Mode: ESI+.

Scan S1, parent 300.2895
57.070:7[C4H9+] 62.060:100[C2H8NO+] 71.086:8[C5H11+] 81.070:4[C6H9+] 83.086:4[C6H11+] 91.889:4 95.085:7[C7H11+] 109.101:4[C8H13+] 283.263:11[C18H35O2+ (loss of NH3)] 300.289:15[precursor]
Best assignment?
C18H37NO2, seen as [M+H]+. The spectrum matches Palmitoylethanolamide, CCCCCCCCCCCCCCCC(=O)NCCO (MSI level 2). Chain isomers are possible. (Organic acids and derivatives / Carboximidic acids and derivatives). Eluted at 6.2 min.

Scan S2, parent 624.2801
105.034:28[C7H5O+] 106.037:2 163.075:100[C10H11O2+] 164.079:10 221.117:1
What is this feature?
Likely formula C34H38O10 ([M+NH4]+, ion C34H42NO10+). Likely class: Benzene and substituted derivatives. Eluted at 6.3 min.

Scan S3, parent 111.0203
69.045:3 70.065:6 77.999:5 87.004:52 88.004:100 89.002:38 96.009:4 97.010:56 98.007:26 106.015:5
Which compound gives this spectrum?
Unassigned. Eluted at 6.3 min.

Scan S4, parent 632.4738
57.070:100[C4H9+] 59.050:24[C3H7O+] 87.044:48[C4H7O2+] 89.060:52 133.086:22 149.096:21[C10H13O+] 205.123:21[C13H17O2+] 225.148:27[C13H21O3+] 233.190:28[C16H25O+] 277.216:70[C18H29O2+]
What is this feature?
Likely formula C34H62O9 ([M+NH4]+, ion C34H66NO9+). Eluted at 6.4 min.

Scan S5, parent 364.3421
57.070:52[C4H9+] 71.086:48[C5H11+] 85.101:32[C6H13+] 89.060:79 105.034:10 133.086:22 151.097:100[C6H15O4+] 163.075:14 185.154:17[C11H21O2+] 347.315:12[C20H43O4+ (loss of NH3)]
Which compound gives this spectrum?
Likely formula C20H42O4 ([M+NH4]+, ion C20H46NO4+). Likely class: Organooxygen compounds. Eluted at 6.4 min.
Ranked candidates for C20H42O4 [M+NH4]+: 44% 2-[2-(2-tetradecoxyethoxy)ethoxy]ethanol, CCCCCCCCCCCCCCOCCOCCOCCO; 56% not listed

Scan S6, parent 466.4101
57.070:62[C4H9+] 71.086:71[C5H11+] 85.101:44[C6H13+] 89.060:100 91.889:12 95.086:12[C7H11+] 133.086:63 239.149:33[C10H23O6+] 385.178:39 449.384:15[C25H53O6+ (loss of NH3)]
Best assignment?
Likely formula C25H52O6 ([M+NH4]+, ion C25H56NO6+). Likely class: Organooxygen compounds. Eluted at 6.4 min.
Ranked candidates for C25H52O6 [M+NH4]+: 30% CCCCCCCCCCCCCCCOCCOCCOCCOCCOCCO; 70% not listed

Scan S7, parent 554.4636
57.070:45[C4H9+] 71.086:42[C5H11+] 85.101:42[C6H13+] 89.060:100 90.063:6 91.888:9 97.101:6[C7H13+] 133.086:57 177.112:10 327.201:6[C14H31O8+]
Annotation?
Likely formula C29H60O8 ([M+NH4]+, ion C29H64NO8+). Likely class: Organooxygen compounds. Eluted at 6.5 min.
Ranked candidates for C29H60O8 [M+NH4]+: 56% CCCCCCCCCCCCCCCOCCOCCOCCOCCOCCOCCOCCO; 44% not listed

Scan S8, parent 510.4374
57.070:47[C4H9+] 71.086:45[C5H11+] 85.101:37[C6H13+] 89.060:100 99.117:4[C7H15+] 133.086:59 177.112:15 283.175:21[C12H27O7+] 385.178:4 493.410:6[C27H57O7+ (loss of NH3)]
Which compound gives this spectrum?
Likely formula C27H56O7 ([M+NH4]+, ion C27H60NO7+). Likely class: Organooxygen compounds. Eluted at 6.5 min.
Ranked candidates for C27H56O7 [M+NH4]+: 53% CCCCCCCCCCCCCCCOCCOCCOCCOCCOCCOCCO; 47% not listed

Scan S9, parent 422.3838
57.070:66[C4H9+] 71.086:93[C5H11+] 85.101:74[C6H13+] 89.060:100 109.101:16[C8H13+] 127.112:26[C8H15O+] 133.086:37 149.024:17 195.123:63[C8H19O5+] 405.357:36[C23H49O5+ (loss of NH3)]
What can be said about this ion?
Likely formula C23H48O5 ([M+NH4]+, ion C23H52NO5+). Eluted at 6.5 min.
Ranked candidates for C23H48O5 [M+NH4]+: 30% 2-[2-[2-(2-pentadecoxyethoxy)ethoxy]ethoxy]ethanol, CCCCCCCCCCCCCCCOCCOCCOCCOCCO; 70% not listed

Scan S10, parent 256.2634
57.070:5[C4H9+] 71.086:4[C5H11+] 80.948:3 88.076:12[C4H10NO+] 95.086:2[C7H11+] 102.091:7[C5H12NO+] 135.117:4[C10H15+] 213.779:2 241.159:2 256.263:100[precursor]
What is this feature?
Likely formula C16H33NO ([M+H]+, ion C16H34NO+). Eluted at 6.5 min.
Ranked candidates for C16H33NO [M+H]+: 31% Palmitamide, CCCCCCCCCCCCCCCC(N)=O; 5% 4-Dodecylmorpholine, CCCCCCCCCCCCN1CCOCC1; 64% not listed

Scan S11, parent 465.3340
57.070:49[C4H9+] 71.086:55[C5H11+] 85.101:44[C6H13+] 89.060:100 133.086:82 177.112:13 239.149:55 385.178:21 449.383:20 465.334:93[precursor]
What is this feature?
Composition C29H46NaO3+; not identified further. Another ion of the same compound would help confirm this. Eluted at 6.5 min.

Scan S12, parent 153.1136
70.065:28[C4H8N+ (loss of C3H5N3)] 89.002:17 95.060:36[C5H7N2+ (loss of C2H6N2)] 109.076:13[C6H9N2+ (loss of CH4N2)] 110.071:29[C5H8N3+ (loss of C2H5N)] 111.079:25 111.092:40[C6H11N2+ (loss of CH2N2)] 112.087:100[C5H10N3+ (loss of C2H3N)] 136.087:26[C7H10N3+ (loss of NH3)] 153.114:66[precursor]
Annotation?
Composition C7H13N4+; not identified further. Eluted at 6.9 min.

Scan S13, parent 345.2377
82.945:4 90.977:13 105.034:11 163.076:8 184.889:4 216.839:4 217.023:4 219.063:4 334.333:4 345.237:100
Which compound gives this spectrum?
Unknown. Eluted at 6.9 min.

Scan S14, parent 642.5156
57.070:24[C4H9+] 71.086:24[C5H11+] 73.065:9[C4H9O+] 83.086:10[C6H11+] 85.101:19[C6H13+] 89.060:100[C4H9O2+] 97.101:10[C7H13+] 117.091:9[C6H13O2+] 133.086:51[C6H13O3+] 177.112:10[C8H17O4+]
Annotation?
Likely formula C33H68O10 ([M+NH4]+, ion C33H72NO10+). Likely class: Organooxygen compounds. Eluted at 6.9 min.
Ranked candidates for C33H68O10 [M+NH4]+: 30% CCCCCCCCCCCCCCCOCCOCCOCCOCCOCCOCCOCCOCCOCCO; 70% not listed

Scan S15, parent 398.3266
81.070:6[C6H9+] 95.086:7[C7H11+] 98.060:10[C5H8NO+] 99.044:16[C5H7O2+] 140.071:16[C7H10NO2+] 301.211:9 350.306:9[C22H40NO2+ (loss of CH4O2)] 359.217:80 380.316:100[C23H42NO3+ (loss of H2O)] 381.319:33
Annotation?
Composition C23H44NO4+; not identified further. Eluted at 6.9 min.

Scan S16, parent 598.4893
57.070:26[C4H9+] 69.070:8[C5H9+] 71.086:33[C5H11+] 81.070:9[C6H9+] 85.101:15[C6H13+] 87.044:8[C4H7O2+] 89.060:100 97.101:10[C7H13+] 133.086:41 177.112:8
Annotation?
Likely formula C31H64O9 ([M+NH4]+, ion C31H68NO9+). Likely class: Organooxygen compounds. Eluted at 6.9 min.
Ranked candidates for C31H64O9 [M+NH4]+: 30% CCCCCCCCCCCCCCCOCCOCCOCCOCCOCCOCCOCCOCCO; 70% not listed

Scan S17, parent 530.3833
81.070:32[C6H9+] 95.085:58[C7H11+] 109.101:34[C8H13+] 121.101:43[C9H13+] 135.117:33[C10H15+] 143.016:48 149.133:32[C11H17+] 185.133:36[C14H17+] 191.180:100[C14H23+] 219.060:44
What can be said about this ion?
Likely formula C32H48O5 ([M+NH4]+, ion C32H52NO5+). Likely class: Prenol lipids. Eluted at 6.9 min.

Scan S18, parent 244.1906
81.070:66[C6H9+] 83.086:73[C6H11+] 95.086:42[C7H11+] 97.101:65[C7H13+] 107.086:45[C8H11+] 121.101:39[C9H13+] 162.907:40 163.148:100[C12H19+ (loss of CH7NO3)] 181.159:64[C12H21O+ (loss of CH5NO2)] 226.180:82[C13H24NO2+ (loss of H2O)]
Which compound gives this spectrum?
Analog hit: Brassylic acid | O=C(O)CCCCCCCCCCCC(=O)O | [M+H]+ | delta -0.9840 | +HN -O. (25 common, 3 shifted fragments) That gives C13H25NO3 ([M+H]+). Most simply O replaced by NH (such as acid to amide), position undetermined. The formula is firmer than the structure. Eluted at 6.9 min.

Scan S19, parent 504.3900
57.070:30[C4H9+] 81.070:18[C6H9+] 83.086:59[C6H11+] 111.080:28[C7H11O+] 157.086:26[C8H13O3+] 175.097:48[C8H15O4+] 213.112:100[C11H17O4+] 231.123:39[C11H19O5+] 313.274:53[C19H37O3+] 469.352:43[C27H49O6+ (loss of H2O + NH3)]
Identity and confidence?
Likely formula C27H50O7 ([M+NH4]+, ion C27H54NO7+). Likely class: Glycerolipids. Eluted at 7.0 min.

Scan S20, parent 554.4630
57.070:22[C4H9+] 69.070:6[C5H9+] 71.086:25[C5H11+] 83.086:7[C6H11+] 85.101:18[C6H13+] 87.044:6[C4H7O2+] 89.060:100 133.086:53 177.113:13 355.071:6
Annotation?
Likely formula C29H60O8 ([M+NH4]+, ion C29H64NO8+). Likely class: Organooxygen compounds. Eluted at 7.0 min.
Ranked candidates for C29H60O8 [M+NH4]+: 30% CCCCCCCCCCCCCCCOCCOCCOCCOCCOCCOCCOCCO; 70% not listed

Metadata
Organism or sample type: Homo sapiens
Mass spectrometer: Q Exactive
Preparation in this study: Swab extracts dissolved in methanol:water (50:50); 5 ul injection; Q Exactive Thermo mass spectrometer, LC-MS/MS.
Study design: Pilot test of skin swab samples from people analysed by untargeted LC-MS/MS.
Method: Q Exactive, LC-MS/MS
Material: skin swab
Extract: methanol:water (50:50)
Data set: CMI Loreal pilot swab samples test
Repository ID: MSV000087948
